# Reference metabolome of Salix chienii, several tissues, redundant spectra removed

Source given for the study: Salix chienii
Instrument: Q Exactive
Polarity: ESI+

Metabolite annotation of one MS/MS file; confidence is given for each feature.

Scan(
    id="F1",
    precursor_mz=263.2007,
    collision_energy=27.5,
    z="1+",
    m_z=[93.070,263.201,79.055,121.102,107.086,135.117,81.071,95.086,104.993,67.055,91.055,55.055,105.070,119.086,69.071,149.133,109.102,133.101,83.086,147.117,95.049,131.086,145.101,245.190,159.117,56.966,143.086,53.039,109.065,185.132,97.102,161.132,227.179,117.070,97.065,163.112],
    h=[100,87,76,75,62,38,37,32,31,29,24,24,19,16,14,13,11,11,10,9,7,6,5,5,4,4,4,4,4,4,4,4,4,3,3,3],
    ann=["C7H9+","precursor","C6H7+","C9H13+","C8H11+","C10H15+","C6H9+","C7H11+","","C5H7+","C7H7+","C4H7+","C8H9+","C9H11+","C5H9+","C11H17+","C8H13+","C10H13+","C6H11+","C11H15+","C6H7O+","C10H11+","C11H13+","C17H25O+ (loss of H2O)","C12H15+","","C11H11+","C4H5+","C7H9O+","","","","","","",""]
)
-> The ion is C17H27O2+.

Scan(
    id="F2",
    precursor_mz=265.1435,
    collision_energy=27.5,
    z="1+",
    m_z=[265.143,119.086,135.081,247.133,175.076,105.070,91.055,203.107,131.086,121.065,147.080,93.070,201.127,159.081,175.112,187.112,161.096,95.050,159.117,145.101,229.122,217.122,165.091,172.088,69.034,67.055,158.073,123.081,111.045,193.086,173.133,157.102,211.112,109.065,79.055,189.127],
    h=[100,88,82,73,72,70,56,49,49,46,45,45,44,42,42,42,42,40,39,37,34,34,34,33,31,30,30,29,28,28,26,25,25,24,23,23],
    ann=["precursor","C9H11+","C9H11O+","C15H19O3+ (loss of H2O)","C11H11O2+ (loss of C4H10O2)","C8H9+","C7H7+","C13H15O2+ (loss of C2H6O2)","C10H11+","C8H9O+","C10H11O+","C7H9+","C14H17O+ (loss of CH2O2 + H2O)","C11H11O+","C12H15O+ (loss of C3H6O3)","C13H15O+ (loss of C2H6O3)","C11H13O+","C6H7O+","C12H15+","C11H13+","C15H17O2+ (loss of 2 H2O)","C14H17O2+ (loss of CH4O2)","C10H13O2+","C12H12O+•","C4H5O+","C5H7+","C11H10O+•","C8H11O+","C6H7O2+","C11H13O3+ (loss of C4H8O)","C13H17+ (loss of C2H4O4)","C12H13+","C15H15O+ (loss of 3 H2O)","C7H9O+","C6H7+","C13H17O+ (loss of C2H4O3)"]
)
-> The ion is C15H21O4+.

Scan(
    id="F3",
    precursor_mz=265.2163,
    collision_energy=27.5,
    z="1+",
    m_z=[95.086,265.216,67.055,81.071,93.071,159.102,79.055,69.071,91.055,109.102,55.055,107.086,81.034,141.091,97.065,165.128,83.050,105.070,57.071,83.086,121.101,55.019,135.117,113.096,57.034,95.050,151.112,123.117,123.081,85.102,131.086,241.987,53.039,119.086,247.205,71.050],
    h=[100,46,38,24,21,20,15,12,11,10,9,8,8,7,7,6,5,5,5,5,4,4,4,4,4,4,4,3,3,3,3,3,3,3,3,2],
    ann=["C7H11+","precursor","C5H7+","C6H9+","C7H9+","","C6H7+","C5H9+","C7H7+","C8H13+","C4H7+","C8H11+","C5H5O+","C8H13O2+","C6H9O+","C11H17O+","C5H7O+","C8H9+","C4H9+","C6H11+","C9H13+","C3H3O+","C10H15+","","","","","","","","","","","","",""]
)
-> The ion is C17H29O2+. Class: Fatty Acyls.

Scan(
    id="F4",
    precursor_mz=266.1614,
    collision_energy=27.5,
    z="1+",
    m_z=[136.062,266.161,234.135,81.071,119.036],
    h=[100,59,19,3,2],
    ann=["C5H6N5+","precursor","C11H16N5O+ (loss of CH4O)","",""]
)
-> Ion C12H20N5O2+, likely [M+H]+ of C12H19N5O2; structure open. Class: Imidazopyrimidines.

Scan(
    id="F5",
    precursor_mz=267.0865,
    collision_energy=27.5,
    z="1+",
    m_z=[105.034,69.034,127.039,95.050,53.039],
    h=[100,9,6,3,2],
    ann=["C7H5O+","C4H5O+","C6H7O3+","",""]
)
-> The ion is C13H15O6+.

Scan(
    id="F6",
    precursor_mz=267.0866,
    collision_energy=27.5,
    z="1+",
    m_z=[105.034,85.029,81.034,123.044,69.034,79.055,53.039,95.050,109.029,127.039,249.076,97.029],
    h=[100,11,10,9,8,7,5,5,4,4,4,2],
    ann=["C7H5O+","C4H5O2+","C5H5O+","C7H7O2+","C4H5O+","","","","C6H5O2+","","C13H13O5+ (loss of H2O)",""]
)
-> Level 3: related to the [M+H-H2O]+ ion of Glucopyranose, 1-O-[(2E)-3-(2-hydroxyphenyl)-1-oxo-2-propen-1-yl]-, O=C(C=Cc1ccccc1O)OC1OC(CO)C(O)C(O)C1O, with -C2H2O (-42.0106 Da). That gives C13H15O6+. The scaffold is a hypothesis.

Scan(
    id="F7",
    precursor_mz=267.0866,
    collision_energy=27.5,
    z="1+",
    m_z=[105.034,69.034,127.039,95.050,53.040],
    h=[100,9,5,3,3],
    ann=["C7H5O+","C4H5O+","C6H7O3+","",""]
)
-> The ion is C13H15O6+. Class: Benzene and substituted derivatives.
Candidates, with the chance of each: vacciniin, O=C(OCC1OC(O)C(O)C(O)C1O)c1ccccc1 as [M+H-H2O]+ (42%); O=C(OC1C(CO)OC(O)C(O)C1O)c1ccccc1 as [M+H-H2O]+ (4%); O=C(OC1C(O)C2COC(O2)C1O)c1ccccc1 as [M+H]+ (3%); O=C(OC1C2OCC(O2)C(O)C1O)c1ccccc1 as [M+H]+ (3%); O=C(OC1C2COC(O2)C(O)C1O)c1ccccc1 as [M+H]+ (3%); not listed (45%)

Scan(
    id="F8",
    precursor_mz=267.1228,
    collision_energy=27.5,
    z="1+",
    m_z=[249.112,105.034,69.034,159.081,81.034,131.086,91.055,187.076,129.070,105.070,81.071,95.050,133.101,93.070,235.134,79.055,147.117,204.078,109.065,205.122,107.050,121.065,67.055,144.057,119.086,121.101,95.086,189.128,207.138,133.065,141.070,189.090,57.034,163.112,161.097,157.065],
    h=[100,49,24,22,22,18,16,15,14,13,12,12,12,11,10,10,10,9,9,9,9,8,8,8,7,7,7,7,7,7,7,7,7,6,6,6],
    ann=["C14H17O4+ (loss of H2O)","C7H5O+","C4H5O+","C11H11O+","C5H5O+","C10H11+","C7H7+","C12H11O2+ (loss of C2H8O3)","C10H9+","C8H9+","C6H9+","C6H7O+","C10H13+","C7H9+","","C6H7+","C11H15+","","C7H9O+","C13H17O2+ (loss of CH2O3)","C7H7O+","C8H9O+","C5H7+","","C9H11+","C9H13+","C7H11+","C13H17O+ (loss of CH2O4)","","C9H9O+","C11H9+","C12H13O2+ (loss of C2H6O3)","C3H5O+","C11H15O+","C11H13O+","C11H9O+"]
)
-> The ion is C14H19O5+.

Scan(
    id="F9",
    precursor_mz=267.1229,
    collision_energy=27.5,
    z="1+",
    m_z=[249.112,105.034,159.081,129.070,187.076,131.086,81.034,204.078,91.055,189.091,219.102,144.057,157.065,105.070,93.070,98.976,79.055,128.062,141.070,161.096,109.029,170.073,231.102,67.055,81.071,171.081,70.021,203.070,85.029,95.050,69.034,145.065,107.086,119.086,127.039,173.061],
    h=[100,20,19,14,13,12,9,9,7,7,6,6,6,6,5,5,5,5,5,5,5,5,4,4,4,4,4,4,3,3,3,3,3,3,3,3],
    ann=["C14H17O4+ (loss of H2O)","C7H5O+","C11H11O+","C10H9+","C12H11O2+ (loss of C2H8O3)","C10H11+","C5H5O+","","C7H7+","C12H13O2+ (loss of C2H6O3)","C13H15O3+ (loss of CH4O2)","","C11H9O+","C8H9+","C7H9+","","C6H7+","","C11H9+","C11H13O+","C6H5O2+","","C14H15O3+ (loss of 2 H2O)","C5H7+","C6H9+","","","","","","","","","","",""]
)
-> Ion C14H19O5+, likely [M+H]+ of C14H18O5; structure open.

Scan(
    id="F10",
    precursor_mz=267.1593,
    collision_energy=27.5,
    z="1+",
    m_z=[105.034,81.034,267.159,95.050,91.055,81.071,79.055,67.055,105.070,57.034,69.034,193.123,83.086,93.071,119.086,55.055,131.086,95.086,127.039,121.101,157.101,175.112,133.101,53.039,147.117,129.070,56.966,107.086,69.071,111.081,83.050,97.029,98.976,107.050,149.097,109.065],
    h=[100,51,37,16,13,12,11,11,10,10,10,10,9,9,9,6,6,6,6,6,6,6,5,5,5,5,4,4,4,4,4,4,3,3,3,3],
    ann=["C7H5O+","C5H5O+","precursor","C6H7O+","C7H7+","C6H9+","C6H7+","C5H7+","C8H9+","C3H5O+","C4H5O+","C12H17O2+ (loss of C3H6O2)","C6H11+","C7H9+","C9H11+","C4H7+","C10H11+","C7H11+","C6H7O3+","C9H13+","C12H13+","C12H15O+ (loss of C3H8O3)","C10H13+","C4H5+","C11H15+","C10H9+","","C8H11+","C5H9+","","","","","","",""]
)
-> The ion is C15H23O4+.

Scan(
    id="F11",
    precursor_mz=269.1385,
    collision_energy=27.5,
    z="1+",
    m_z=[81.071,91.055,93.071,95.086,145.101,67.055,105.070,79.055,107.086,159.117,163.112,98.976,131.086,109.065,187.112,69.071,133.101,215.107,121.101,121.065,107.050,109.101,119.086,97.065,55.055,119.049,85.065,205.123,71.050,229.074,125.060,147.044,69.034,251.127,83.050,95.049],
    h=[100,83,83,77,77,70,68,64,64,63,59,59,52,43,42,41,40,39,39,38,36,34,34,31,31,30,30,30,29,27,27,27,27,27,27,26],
    ann=["C6H9+","C7H7+","C7H9+","C7H11+","C11H13+","C5H7+","C8H9+","C6H7+","C8H11+","C12H15+","C11H15O+","","C10H11+","C7H9O+","C13H15O+ (loss of CH6O4)","C5H9+","C10H13+","C14H15O2+ (loss of 3 H2O)","C9H13+","C8H9O+","C7H7O+","C8H13+","C9H11+","C6H9O+","C4H7+","C8H7O+","C5H9O+","C13H17O2+ (loss of CH2O2 + H2O)","C4H7O+","","C7H9O2+","C9H7O2+","C4H5O+","","C5H7O+","C6H7O+"]
)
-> Ion C14H21O5+, likely [M+H]+ of C14H20O5; structure open.

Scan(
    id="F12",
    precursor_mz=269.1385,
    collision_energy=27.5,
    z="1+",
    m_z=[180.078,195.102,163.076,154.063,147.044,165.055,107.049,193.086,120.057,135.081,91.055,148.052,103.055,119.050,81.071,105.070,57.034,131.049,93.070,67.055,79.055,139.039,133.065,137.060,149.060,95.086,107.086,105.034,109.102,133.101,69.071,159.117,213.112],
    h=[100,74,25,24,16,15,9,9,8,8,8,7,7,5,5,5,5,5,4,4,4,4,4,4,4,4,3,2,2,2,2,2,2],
    ann=["C10H12O3+•","C11H15O3+ (loss of C3H6O2)","C10H11O2+","C8H10O3+•","C9H7O2+","C9H9O3+","C7H7O+","C11H13O3+ (loss of C3H8O2)","","C9H11O+","C7H7+","","C8H7+","C8H7O+","C6H9+","C8H9+","C3H5O+","C9H7O+","C7H9+","C5H7+","","","","","","","","","","","","",""]
)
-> Ion C14H21O5+, likely [M+H]+ of C14H20O5; structure open.
